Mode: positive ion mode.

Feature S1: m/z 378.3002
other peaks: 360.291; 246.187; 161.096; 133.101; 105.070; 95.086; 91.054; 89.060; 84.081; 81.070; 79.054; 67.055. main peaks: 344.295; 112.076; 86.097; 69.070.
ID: The ion is C23H40NO3+. Confidence 0.99. Observed at 14.1 min.

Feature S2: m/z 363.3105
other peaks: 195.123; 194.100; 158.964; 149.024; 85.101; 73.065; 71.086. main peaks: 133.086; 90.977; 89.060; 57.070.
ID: Main product ions: 195.123 C8H19O5+, 85.101 C6H13+, 73.065 C4H9O+, 71.086 C5H11+, 57.070 C4H9+. C20H42O5, [M+H]+: 3,6,9,12-Tetraoxatetracosan-1-ol or an isomer (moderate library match). CCCCCCCCCCCCOCCOCCOCCOCCO The spectrum does not place double bonds or branches. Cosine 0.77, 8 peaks. Observed at 13.6 min.

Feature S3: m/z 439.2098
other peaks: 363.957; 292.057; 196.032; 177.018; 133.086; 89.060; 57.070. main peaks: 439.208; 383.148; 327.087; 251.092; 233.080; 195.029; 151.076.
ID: [M+Na]+ of C24H32O6: schisandrin A, COc1cc2c(c(OC)c1OC)-c1c(cc(OC)c(OC)c1OC)CC(C)C(C)C2. Likely class: Tannins. This ion alone may not settle the call. Confidence 0.93. Observed at 13.1 min.

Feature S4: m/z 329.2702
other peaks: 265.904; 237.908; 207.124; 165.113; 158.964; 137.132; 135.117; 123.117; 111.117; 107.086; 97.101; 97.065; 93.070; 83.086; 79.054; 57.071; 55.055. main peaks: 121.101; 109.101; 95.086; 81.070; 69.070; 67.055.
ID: Peaks explained: 109.101 C8H13+, 95.086 C7H11+, 81.070 C6H9+, 67.055 C5H7+. Ion C19H37O4+, likely [M+H]+ of C19H36O4; structure open. Likely class: Fatty Acyls. Confidence 0.82. Observed at 13.1 min.

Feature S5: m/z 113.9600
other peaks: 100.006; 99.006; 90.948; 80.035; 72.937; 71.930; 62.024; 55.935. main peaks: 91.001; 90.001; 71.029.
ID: No annotation. Observed at 13.9 min.

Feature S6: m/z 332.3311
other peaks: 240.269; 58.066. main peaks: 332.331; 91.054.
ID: The ion is C23H42N+. Likely class: Benzene and substituted derivatives. Confidence 1.00. Observed at 12.2 min.

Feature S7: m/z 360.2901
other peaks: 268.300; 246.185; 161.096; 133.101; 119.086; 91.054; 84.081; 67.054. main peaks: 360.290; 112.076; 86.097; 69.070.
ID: The ion is C23H38NO2+. Confidence 0.98. Observed at 14.1 min.

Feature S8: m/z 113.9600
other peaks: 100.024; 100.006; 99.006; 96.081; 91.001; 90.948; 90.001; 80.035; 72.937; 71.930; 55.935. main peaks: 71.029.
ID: Not annotated. Observed at 11.8 min.

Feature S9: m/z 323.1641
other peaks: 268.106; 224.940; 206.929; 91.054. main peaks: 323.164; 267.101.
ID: The ion is C21H23O3+. This ion alone may not settle the call. Confidence 0.95. Observed at 13.6 min.

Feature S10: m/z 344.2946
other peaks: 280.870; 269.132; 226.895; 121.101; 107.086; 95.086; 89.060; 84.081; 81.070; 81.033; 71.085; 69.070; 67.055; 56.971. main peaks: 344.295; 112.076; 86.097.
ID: Best ion formula, uncertain: C23H38NO+. Confidence 0.84. Observed at 13.6 min.

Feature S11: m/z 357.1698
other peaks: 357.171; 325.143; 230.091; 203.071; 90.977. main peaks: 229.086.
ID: Ion C21H25O5+, likely [M+H]+ of C21H24O5; structure open. Likely class: Coumarins and derivatives. Confidence 0.93. Observed at 12.0 min.

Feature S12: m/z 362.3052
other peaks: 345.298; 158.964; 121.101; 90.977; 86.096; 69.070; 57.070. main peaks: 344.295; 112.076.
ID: Assigned ions: 344.295 C23H38NO+, 112.076 C6H10NO+, 86.096 C5H12N+. The ion is C23H40NO2+. Confidence 1.00. Observed at 13.7 min.

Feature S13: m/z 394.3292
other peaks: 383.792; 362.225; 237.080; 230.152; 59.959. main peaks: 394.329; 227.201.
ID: The ion is C22H45NNaO3+. This ion alone may not settle the call. Confidence 0.97. Observed at 12.6 min.

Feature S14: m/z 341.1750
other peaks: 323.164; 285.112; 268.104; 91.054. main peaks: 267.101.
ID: Neutral formula C21H24O4 ([M+H]+); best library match 2-hydroxy-4-methoxy-3-(3-methylbut-2-enyl)-6-(2-phenylethyl)benzoic acid, SMILES c1(OC)cc(CCc2ccccc2)c(C(=O)O)c(O)c1CC=C(C)C. No standard was run, so an isomer is possible. Compound class: Phenylpropanoids and polyketides > Stilbenes. Observed at 13.6 min.

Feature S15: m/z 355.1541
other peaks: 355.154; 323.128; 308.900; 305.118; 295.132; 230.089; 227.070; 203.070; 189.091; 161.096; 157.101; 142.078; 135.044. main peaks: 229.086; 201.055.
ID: Peaks explained: 229.086 C14H13O3+, 201.055 C12H9O3+. The ion is C21H23O5+. Likely class: Coumarins and derivatives. Confidence 0.95. Observed at 13.0 min.

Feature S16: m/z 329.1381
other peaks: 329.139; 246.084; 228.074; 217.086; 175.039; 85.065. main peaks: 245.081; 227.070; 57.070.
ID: Main product ions: 245.081 C14H13O4+, 227.070 C14H11O3+. The ion is C19H21O5+. Likely class: Coumarins and derivatives. Confidence 0.99. Observed at 11.5 min.

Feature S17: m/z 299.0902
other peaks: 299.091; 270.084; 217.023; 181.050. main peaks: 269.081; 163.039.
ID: The ion is C17H15O5+. Confidence 0.97. Observed at 11.3 min.

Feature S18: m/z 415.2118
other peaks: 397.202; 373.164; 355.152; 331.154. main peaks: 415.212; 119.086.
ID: Fragments: 397.202 C24H29O5+, 331.154 C19H23O5+, 119.086 C9H11+. The ion is C24H31O6+. Confidence 0.91. Observed at 12.9 min.

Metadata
Acquired on: Q-Exactive plus
Preparation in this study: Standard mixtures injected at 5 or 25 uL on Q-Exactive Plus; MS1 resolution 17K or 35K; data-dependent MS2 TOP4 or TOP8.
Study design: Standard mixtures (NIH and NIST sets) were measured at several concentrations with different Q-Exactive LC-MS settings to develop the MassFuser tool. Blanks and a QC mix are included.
Material: NIH standard mixture
Run type: standard
Method: MS1 resolution 17K, TOP8
Dose: concentration level 3
Title: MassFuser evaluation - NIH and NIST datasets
